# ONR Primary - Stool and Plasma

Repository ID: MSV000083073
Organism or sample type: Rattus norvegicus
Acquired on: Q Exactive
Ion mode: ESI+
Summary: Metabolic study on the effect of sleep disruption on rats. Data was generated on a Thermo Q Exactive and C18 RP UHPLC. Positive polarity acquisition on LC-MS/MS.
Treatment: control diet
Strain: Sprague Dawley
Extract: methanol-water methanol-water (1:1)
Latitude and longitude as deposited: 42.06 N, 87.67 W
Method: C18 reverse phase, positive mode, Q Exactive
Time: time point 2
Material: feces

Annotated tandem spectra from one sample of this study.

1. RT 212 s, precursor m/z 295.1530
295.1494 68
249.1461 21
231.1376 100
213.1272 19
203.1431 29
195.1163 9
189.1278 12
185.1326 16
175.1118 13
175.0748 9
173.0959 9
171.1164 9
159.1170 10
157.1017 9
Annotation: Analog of 5,8-Dihydroxy-3,5,8-trimethyl-4a,5,6,7,7a,8,9,9a-octahydroazuleno[6,5-b]furan-2(4H)-one (CC1=C2CC3C(CCC3(C)O)C(C)(O)CC2OC1=O); mass difference +27.9949, +CO. That gives C16H22O5 ([M+H]+). Treat the relationship as a lead only.
Fragment ions: 157.1017 C12H13+; 159.1170 C12H15+; 171.1164 C13H15+; 173.0959 C12H13O+; 175.0748 C11H11O2+; 175.1118 C12H15O+; 185.1326 C14H17+; 189.1278 C13H17O+; 195.1163 C15H15+; 203.1431 C14H19O+ loss of C2H4O4; 213.1272 C15H17O+ loss of CH6O4; 231.1376 C15H19O2+ loss of CH2O2 + H2O

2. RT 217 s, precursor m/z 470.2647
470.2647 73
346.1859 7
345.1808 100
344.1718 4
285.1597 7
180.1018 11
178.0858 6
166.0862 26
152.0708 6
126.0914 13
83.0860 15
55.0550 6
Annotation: The ion is C26H36N3O5+. May be an in-source fragment.
Fragment ions: 55.0550 C4H7+; 83.0860 C6H11+; 126.0914 C7H12NO+; 152.0708 C8H10NO2+; 166.0862 C9H12NO2+; 178.0858 C10H12NO2+; 180.1018 C10H14NO2+; 285.1597 C17H21N2O2+; 345.1808 C19H25N2O4+; 470.2647 C26H36N3O5+ precursor

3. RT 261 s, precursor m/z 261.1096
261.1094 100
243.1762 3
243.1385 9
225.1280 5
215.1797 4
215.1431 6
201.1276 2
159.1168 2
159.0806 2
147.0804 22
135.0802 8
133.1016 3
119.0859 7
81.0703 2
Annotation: The ion is C13H18NaO4+. Another ion of the same compound would help confirm this.
Fragment ions: 81.0703 C6H9+; 119.0859 C9H11+; 133.1016 C10H13+; 135.0802 C9H11O+; 147.0804 C10H11O+; 159.0806 C11H11O+; 159.1168 C12H15+; 261.1094 C13H18NaO4+ precursor

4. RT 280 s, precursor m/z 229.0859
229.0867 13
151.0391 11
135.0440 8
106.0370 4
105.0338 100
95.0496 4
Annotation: The ion is C14H13O3+.
Fragment ions: 95.0496 C6H7O+; 105.0338 C7H5O+; 135.0440 C8H7O2+ loss of C6H6O; 151.0391 C8H7O3+ loss of C6H6; 229.0867 C14H13O3+ precursor

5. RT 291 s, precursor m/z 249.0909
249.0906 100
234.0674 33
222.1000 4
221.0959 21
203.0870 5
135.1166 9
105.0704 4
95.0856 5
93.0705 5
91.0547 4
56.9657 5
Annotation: The ion is C17H13O2+.
Fragment ions: 91.0547 C7H7+; 221.0959 C16H13O+ loss of CO; 234.0674 C16H10O2+•; 249.0906 C17H13O2+ precursor
